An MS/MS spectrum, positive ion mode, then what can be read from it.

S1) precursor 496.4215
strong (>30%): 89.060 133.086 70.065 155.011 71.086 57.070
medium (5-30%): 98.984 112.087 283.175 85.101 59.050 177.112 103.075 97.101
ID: The ion is C26H58NO7+. Likely class: Organooxygen compounds. Estimated probability 0.95. Observed at 393 s.
Assigned peaks: m/z 283.175 C12H27O7+; m/z 103.075 C5H11O2+; m/z 97.101 C7H13+; m/z 85.101 C6H13+; m/z 71.086 C5H11+; m/z 59.050 C3H7O+; m/z 57.070 C4H9+

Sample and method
Sample origin: Homo sapiens
MS platform: Q Exactive
Study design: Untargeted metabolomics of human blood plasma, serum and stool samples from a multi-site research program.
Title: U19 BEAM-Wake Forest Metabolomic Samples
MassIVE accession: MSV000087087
